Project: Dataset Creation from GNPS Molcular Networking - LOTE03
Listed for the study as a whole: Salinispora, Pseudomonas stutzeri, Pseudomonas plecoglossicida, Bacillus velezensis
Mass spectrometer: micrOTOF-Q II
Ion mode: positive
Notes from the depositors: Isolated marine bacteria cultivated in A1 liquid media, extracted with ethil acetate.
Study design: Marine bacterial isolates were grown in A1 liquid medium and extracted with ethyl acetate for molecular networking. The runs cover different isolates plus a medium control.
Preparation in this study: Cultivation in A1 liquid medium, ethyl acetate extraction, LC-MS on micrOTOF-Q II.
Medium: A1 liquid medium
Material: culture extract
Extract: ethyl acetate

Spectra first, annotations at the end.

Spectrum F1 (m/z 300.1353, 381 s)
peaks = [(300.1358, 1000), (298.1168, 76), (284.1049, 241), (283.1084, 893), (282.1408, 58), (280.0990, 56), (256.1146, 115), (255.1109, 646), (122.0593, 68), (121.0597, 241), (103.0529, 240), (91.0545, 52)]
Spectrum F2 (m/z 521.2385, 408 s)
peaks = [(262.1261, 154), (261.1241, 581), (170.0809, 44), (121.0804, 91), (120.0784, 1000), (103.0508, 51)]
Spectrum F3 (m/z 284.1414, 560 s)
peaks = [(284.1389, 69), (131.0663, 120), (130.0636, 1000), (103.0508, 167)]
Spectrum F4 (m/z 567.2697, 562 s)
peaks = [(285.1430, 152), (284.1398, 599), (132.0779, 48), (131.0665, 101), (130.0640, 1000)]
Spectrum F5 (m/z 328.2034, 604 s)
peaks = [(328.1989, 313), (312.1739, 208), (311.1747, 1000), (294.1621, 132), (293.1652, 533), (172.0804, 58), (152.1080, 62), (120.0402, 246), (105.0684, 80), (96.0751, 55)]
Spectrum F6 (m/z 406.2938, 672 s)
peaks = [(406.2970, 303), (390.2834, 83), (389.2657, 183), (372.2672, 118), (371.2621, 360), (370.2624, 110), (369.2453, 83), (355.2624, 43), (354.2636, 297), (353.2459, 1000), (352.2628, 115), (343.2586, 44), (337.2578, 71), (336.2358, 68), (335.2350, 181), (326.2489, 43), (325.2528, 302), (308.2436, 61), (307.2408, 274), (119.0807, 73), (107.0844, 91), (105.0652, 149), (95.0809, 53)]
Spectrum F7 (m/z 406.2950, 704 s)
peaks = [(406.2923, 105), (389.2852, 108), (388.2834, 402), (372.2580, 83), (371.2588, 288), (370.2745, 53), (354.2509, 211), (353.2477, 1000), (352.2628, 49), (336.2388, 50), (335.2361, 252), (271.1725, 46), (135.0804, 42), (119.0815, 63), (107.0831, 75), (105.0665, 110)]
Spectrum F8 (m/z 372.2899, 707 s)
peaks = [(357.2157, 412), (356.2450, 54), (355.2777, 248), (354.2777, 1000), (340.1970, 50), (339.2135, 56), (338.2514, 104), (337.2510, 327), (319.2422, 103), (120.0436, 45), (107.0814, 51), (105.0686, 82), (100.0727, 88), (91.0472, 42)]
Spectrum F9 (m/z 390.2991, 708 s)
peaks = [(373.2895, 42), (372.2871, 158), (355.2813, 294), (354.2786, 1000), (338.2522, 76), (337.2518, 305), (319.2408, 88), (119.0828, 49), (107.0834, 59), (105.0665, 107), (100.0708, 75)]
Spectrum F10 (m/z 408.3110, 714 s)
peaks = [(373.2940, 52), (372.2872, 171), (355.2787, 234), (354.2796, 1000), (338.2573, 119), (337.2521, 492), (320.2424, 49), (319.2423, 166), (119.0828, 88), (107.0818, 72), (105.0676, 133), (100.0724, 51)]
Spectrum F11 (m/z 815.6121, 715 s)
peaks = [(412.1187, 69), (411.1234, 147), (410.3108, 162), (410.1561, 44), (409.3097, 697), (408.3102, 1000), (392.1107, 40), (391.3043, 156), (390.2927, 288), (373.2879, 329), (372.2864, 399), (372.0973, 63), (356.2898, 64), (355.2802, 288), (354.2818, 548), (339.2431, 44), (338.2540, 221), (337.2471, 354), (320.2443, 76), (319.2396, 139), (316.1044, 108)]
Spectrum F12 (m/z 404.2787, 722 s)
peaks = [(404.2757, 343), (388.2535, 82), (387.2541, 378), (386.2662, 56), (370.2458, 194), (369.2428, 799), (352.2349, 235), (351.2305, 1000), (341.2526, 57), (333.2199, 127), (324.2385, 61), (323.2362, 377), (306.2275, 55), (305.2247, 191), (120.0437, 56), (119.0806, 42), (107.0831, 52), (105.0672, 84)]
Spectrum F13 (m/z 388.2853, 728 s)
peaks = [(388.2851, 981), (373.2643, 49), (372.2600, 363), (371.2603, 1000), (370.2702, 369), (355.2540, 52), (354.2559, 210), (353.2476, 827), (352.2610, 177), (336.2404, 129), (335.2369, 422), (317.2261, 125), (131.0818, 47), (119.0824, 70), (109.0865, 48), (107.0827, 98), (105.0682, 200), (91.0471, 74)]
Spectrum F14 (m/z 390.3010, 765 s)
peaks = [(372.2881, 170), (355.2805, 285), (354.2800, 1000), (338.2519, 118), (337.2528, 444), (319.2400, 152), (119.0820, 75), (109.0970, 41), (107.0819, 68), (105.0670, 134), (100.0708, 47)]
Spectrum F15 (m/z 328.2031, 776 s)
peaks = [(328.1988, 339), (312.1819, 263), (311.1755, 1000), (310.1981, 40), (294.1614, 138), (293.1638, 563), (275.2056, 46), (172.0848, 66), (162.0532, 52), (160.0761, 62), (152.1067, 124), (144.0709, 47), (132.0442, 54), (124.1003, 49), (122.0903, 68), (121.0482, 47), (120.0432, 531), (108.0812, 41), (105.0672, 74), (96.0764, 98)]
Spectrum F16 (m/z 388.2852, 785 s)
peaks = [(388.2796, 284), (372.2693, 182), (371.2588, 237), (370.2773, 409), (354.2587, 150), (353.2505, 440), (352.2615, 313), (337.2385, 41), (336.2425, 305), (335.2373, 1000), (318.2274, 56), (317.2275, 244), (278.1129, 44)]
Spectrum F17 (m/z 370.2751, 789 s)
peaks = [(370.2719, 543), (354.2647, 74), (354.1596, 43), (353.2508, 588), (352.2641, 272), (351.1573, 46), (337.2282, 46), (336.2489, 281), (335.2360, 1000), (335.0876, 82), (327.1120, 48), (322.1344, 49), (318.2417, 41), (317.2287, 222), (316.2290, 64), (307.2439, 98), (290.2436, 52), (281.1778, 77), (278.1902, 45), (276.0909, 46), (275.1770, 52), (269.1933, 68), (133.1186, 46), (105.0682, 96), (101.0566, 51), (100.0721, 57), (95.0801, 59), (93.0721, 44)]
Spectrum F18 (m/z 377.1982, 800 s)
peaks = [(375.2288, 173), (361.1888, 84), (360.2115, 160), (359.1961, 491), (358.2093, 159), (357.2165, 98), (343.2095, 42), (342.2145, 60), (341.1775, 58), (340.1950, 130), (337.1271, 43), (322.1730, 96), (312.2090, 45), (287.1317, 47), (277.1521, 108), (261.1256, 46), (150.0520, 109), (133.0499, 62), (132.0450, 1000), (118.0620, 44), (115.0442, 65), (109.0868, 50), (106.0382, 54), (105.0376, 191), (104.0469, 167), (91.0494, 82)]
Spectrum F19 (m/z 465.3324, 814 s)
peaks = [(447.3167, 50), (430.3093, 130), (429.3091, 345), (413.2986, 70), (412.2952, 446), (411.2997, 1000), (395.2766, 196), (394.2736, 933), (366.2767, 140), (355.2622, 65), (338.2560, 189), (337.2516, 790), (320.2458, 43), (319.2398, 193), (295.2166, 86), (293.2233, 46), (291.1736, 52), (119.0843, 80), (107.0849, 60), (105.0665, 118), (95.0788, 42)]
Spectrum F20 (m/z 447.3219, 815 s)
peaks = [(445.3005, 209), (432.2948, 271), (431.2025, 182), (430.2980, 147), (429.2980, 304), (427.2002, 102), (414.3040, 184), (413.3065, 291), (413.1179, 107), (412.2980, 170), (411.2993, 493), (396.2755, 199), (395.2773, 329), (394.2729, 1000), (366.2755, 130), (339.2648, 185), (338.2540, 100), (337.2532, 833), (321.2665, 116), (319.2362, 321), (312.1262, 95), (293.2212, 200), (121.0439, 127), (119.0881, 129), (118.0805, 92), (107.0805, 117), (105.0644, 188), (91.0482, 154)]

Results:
F1 (300.1353): Likely formula C16H17N3O3 ([M+H]+, ion C16H18N3O3+).
Peaks: m/z 91.0545 C7H7+; m/z 103.0529 C8H7+; m/z 121.0597 C3H9N2O3+; m/z 122.0593 C7H8NO+; m/z 255.1109 C15H15N2O2+ (loss of CH3NO); m/z 283.1084 C16H15N2O3+ (loss of NH3); m/z 284.1049 C15H14N3O3+ (loss of CH4); m/z 300.1358 C16H18N3O3+ (precursor)
F2 (521.2385): Composition C28H33N4O6+; not identified further. Likely class: Carboxylic acids and derivatives.
Peaks: m/z 103.0508 C3H7N2O2+; m/z 170.0809 C8H12NO3+; m/z 261.1241 C14H17N2O3+
F3 (284.1414): Putatively cyclo(L-Trp-L-Pro) (C16H17N3O2, [M+H]+): O=C1NC(Cc2c[nH]c3ccccc23)C(=O)N2CCCC12. Compound class: Carboxylic acids and derivatives.
Peaks: m/z 103.0508 C3H7N2O2+; m/z 130.0636 C9H8N+ indolylmethyl (quinolinium); m/z 284.1389 C16H18N3O2+ (precursor)
F4 (567.2697): Composition C32H35N6O4+; not identified further. Likely class: Carboxylic acids and derivatives.
Peaks: m/z 130.0640 C9H8N+; m/z 132.0779 C4H10N3O2+; m/z 284.1398 C16H18N3O2+
F5 (328.2034): Composition C19H26N3O2+; not identified further.
Peaks: m/z 105.0684 C8H9+; m/z 152.1080 C9H14NO+; m/z 293.1652 C19H21N2O+ (loss of H2O + NH3); m/z 294.1621 C18H20N3O+ (loss of CH6O); m/z 311.1747 C19H23N2O2+ (loss of NH3); m/z 312.1739 C18H22N3O2+ (loss of CH4); m/z 328.1989 C19H26N3O2+ (precursor)
F6 (406.2938): Composition C24H40NO4+; not identified further. Likely class: Steroids and steroid derivatives.
Peaks: m/z 107.0844 C8H11+; m/z 307.2408 C23H31+ (loss of CH9NO4); m/z 325.2528 C23H33O+ (loss of CH7NO3); m/z 326.2489 C22H32NO+ (loss of C2H8O3); m/z 335.2350 C24H31O+ (loss of H9NO3); m/z 352.2628 C24H34NO+ (loss of 3 H2O); m/z 353.2459 C24H33O2+ (loss of 2 H2O + NH3); m/z 354.2636 C20H36NO4+ (loss of C4H4); m/z 371.2621 C24H35O3+ (loss of H2O + NH3); m/z 389.2657 C24H37O4+ (loss of NH3); m/z 406.2970 C24H40NO4+ (precursor)
F7 (406.2950): Composition C24H40NO4+; not identified further. Likely class: Steroids and steroid derivatives.
Peaks: m/z 135.0804 C9H11O+; m/z 335.2361 C24H31O+ (loss of H9NO3); m/z 352.2628 C24H34NO+ (loss of 3 H2O); m/z 353.2477 C24H33O2+ (loss of 2 H2O + NH3); m/z 370.2745 C24H36NO2+ (loss of 2 H2O); m/z 371.2588 C24H35O3+ (loss of H2O + NH3); m/z 372.2580 C23H34NO3+ (loss of CH6O); m/z 388.2834 C24H38NO3+ (loss of H2O); m/z 406.2923 C24H40NO4+ (precursor)
F8 (372.2899): Composition C24H38NO2+; not identified further. Likely class: Steroids and steroid derivatives.
Peaks: m/z 105.0686 C8H9+; m/z 120.0436 C7H6NO+; m/z 319.2422 C24H31+ (loss of 2 H2O + NH3); m/z 337.2510 C24H33O+ (loss of H2O + NH3); m/z 354.2777 C24H36NO+ (loss of H2O)
Structure candidates, most likely first: 12% CC(CCC(N)=O)C1CCC2C3C(O)CC4CC(O)CCC4(C)C3CC(O)C12C as [M+H-2H2O]+; 12% CC(CCC(N)=O)C1CCC2=C3CCC4CC(O)CCC4(C)C3CC(O)C21C as [M+H-H2O]+; 7% CC(CCC(N)=O)C1CCC2C3C(=O)CC4CC(O)CCC4(C)C3CCC12C as [M+H-H2O]+; 69% other
F9 (390.2991): Composition C24H40NO3+; not identified further. Likely class: Steroids and steroid derivatives.
Peaks: m/z 319.2408 C24H31+ (loss of H9NO3); m/z 337.2518 C24H33O+ (loss of 2 H2O + NH3); m/z 354.2786 C24H36NO+ (loss of 2 H2O); m/z 372.2871 C24H38NO2+ (loss of H2O)
Structure candidates, most likely first: 23% CC(CCC(N)=O)C1CCC2C3C(O)CC4CC(O)CCC4(C)C3CC(O)C12C as [M+H-H2O]+; 13% CC(CCC(N)=O)C1CCC2C3C(=O)CC4CC(O)CCC4(C)C3CCC12C as [M+H]+; 4% CC(CCC(N)=O)C1CCC2C3C=CC4CC(O)CCC4(C)C3CC(O)C12C as [M+H]+ (in silico); 60% other
F10 (408.3110): Likely formula C24H41NO4 ([M+H]+, ion C24H42NO4+). Likely class: Steroids and steroid derivatives.
Peaks: m/z 319.2423 C24H31+ (loss of H11NO4); m/z 337.2521 C24H33O+ (loss of H9NO3); m/z 354.2796 C24H36NO+ (loss of 3 H2O); m/z 372.2872 C24H38NO2+ (loss of 2 H2O)
Structure candidates for C24H41NO4 [M+H]+, most likely first: 10% CC(CCC(N)=O)C1CCC2C3C(O)CC4CC(O)CCC4(C)C3CC(O)C12C; 3% CC(CCC(N)=O)C1CCC2C3C(O)C(O)C4CC(O)CCC4(C)C3CCC12C (in silico); 87% other
F11 (815.6121): Composition C48H83N2O8+; not identified further.
Peaks: m/z 316.1044 C13H18NO8+; m/z 320.2443 C16H34NO5+; m/z 337.2471 C19H33N2O3+; m/z 338.2540 C16H36NO6+; m/z 339.2431 C22H31N2O+; m/z 354.2818 C24H36NO+; m/z 408.3102 C24H42NO4+
F12 (404.2787): Composition C24H38NO4+; not identified further. Likely class: Steroids and steroid derivatives.
Peaks: m/z 305.2247 C23H29+ (loss of CH9NO4); m/z 323.2362 C23H31O+ (loss of CH7NO3); m/z 333.2199 C24H29O+ (loss of H9NO3); m/z 351.2305 C24H31O2+ (loss of 2 H2O + NH3); m/z 369.2428 C24H33O3+ (loss of H2O + NH3); m/z 386.2662 C24H36NO3+ (loss of H2O); m/z 387.2541 C24H35O4+ (loss of NH3); m/z 404.2757 C24H38NO4+ (precursor)
Structure candidates for C24H34O4 [M+NH4]+, most likely first: 27% 3,12-Dioxo-5beta-chol-14-en-24-oic Acid, CC(CCC(=O)O)C1CC=C2C3CCC4CC(=O)CCC4(C)C3CC(=O)C21C; 73% other
F13 (388.2853): Composition C24H38NO3+; not identified further. Likely class: Steroids and steroid derivatives.
Peaks: m/z 105.0682 C8H9+; m/z 317.2261 C24H29+ (loss of H9NO3); m/z 335.2369 C24H31O+ (loss of 2 H2O + NH3); m/z 352.2610 C24H34NO+ (loss of 2 H2O); m/z 353.2476 C24H33O2+ (loss of H2O + NH3); m/z 370.2702 C24H36NO2+ (loss of H2O); m/z 371.2603 C24H35O3+ (loss of NH3); m/z 388.2851 C24H38NO3+ (precursor)
F14 (390.3010): Composition C24H40NO3+; not identified further. Likely class: Steroids and steroid derivatives.
Peaks: m/z 319.2400 C24H31+ (loss of H9NO3); m/z 337.2528 C24H33O+ (loss of 2 H2O + NH3); m/z 338.2519 C23H32NO+ (loss of CH8O2); m/z 354.2800 C24H36NO+ (loss of 2 H2O); m/z 372.2881 C24H38NO2+ (loss of H2O)
Structure candidates, most likely first: 23% CC(CCC(N)=O)C1CCC2C3C(O)CC4CC(O)CCC4(C)C3CC(O)C12C as [M+H-H2O]+; 13% CC(CCC(N)=O)C1CCC2C3C(=O)CC4CC(O)CCC4(C)C3CCC12C as [M+H]+; 4% CC(CCC(N)=O)C1CCC2C3C=CC4CC(O)CCC4(C)C3CC(O)C12C as [M+H]+ (in silico); 60% other
F15 (328.2031): Composition C19H26N3O2+; not identified further.
Peaks: m/z 105.0672 C3H9N2O2+; m/z 108.0812 C7H10N+; m/z 120.0432 C7H6NO+; m/z 132.0442 C8H6NO+; m/z 152.1067 C9H14NO+; m/z 160.0761 C10H10NO+; m/z 293.1638 C19H21N2O+ (loss of H2O + NH3); m/z 294.1614 C18H20N3O+ (loss of CH6O); m/z 311.1755 C19H23N2O2+ (loss of NH3); m/z 328.1988 C19H26N3O2+ (precursor)
F16 (388.2852): Composition C24H38NO3+; not identified further. Likely class: Steroids and steroid derivatives.
Peaks: m/z 317.2275 C24H29+ (loss of H9NO3); m/z 335.2373 C24H31O+ (loss of 2 H2O + NH3); m/z 352.2615 C24H34NO+ (loss of 2 H2O); m/z 353.2505 C24H33O2+ (loss of H2O + NH3); m/z 370.2773 C24H36NO2+ (loss of H2O); m/z 371.2588 C24H35O3+ (loss of NH3)
Structure candidates for C24H39NO4 [M+H-H2O]+, most likely first: 11% CC(CCC(N)=O)C1CCC2C3C(=O)CC4CC(O)CCC4(C)C3CC(O)C12C (in silico); 89% other
F17 (370.2751): Best ion formula, uncertain: C24H36NO2+.
Peaks: m/z 105.0682 C8H9+; m/z 269.1933 C19H25O+; m/z 275.1770 C21H23+ (loss of C3H13NO2); m/z 307.2439 C23H31+ (loss of CH5NO2); m/z 316.2290 C20H30NO2+ (loss of C4H6); m/z 317.2287 C24H29+ (loss of 2 H2O + NH3); m/z 318.2417 C20H32NO2+ (loss of C4H4); m/z 335.2360 C24H31O+ (loss of H2O + NH3); m/z 352.2641 C24H34NO+ (loss of H2O); m/z 353.2508 C24H33O2+ (loss of NH3); m/z 370.2719 C24H36NO2+ (precursor)
F18 (377.1982): No confident match or formula.
F19 (465.3324): Likely formula C26H44N2O5 ([M+H]+, ion C26H45N2O5+). Likely class: Steroids and steroid derivatives.
Peaks: m/z 105.0665 C3H9N2O2+; m/z 107.0849 C8H11+; m/z 119.0843 C9H11+; m/z 291.1736 C16H23N2O3+; m/z 293.2233 C17H29N2O2+; m/z 394.2736 C26H36NO2+ (loss of H9NO3); m/z 411.2997 C26H39N2O2+ (loss of 3 H2O); m/z 429.3091 C26H41N2O3+ (loss of 2 H2O)
Structure candidates for C26H44N2O5 [M+H]+, most likely first: 16% CC(CCC(=O)NCC(N)=O)C1CCC2C3C(O)CC4CC(O)CCC4(C)C3CC(O)C12C (in silico); 84% other
F20 (447.3219): Composition C26H43N2O4+; not identified further. Another ion of the same compound would help confirm this.
Peaks: m/z 105.0644 C3H9N2O2+; m/z 107.0805 C3H11N2O2+; m/z 293.2212 C17H29N2O2+; m/z 319.2362 C19H31N2O2+; m/z 337.2532 C24H33O+; m/z 394.2729 C26H36NO2+ (loss of 2 H2O + NH3); m/z 411.2993 C26H39N2O2+ (loss of 2 H2O); m/z 430.2980 C26H40NO4+ (loss of NH3)
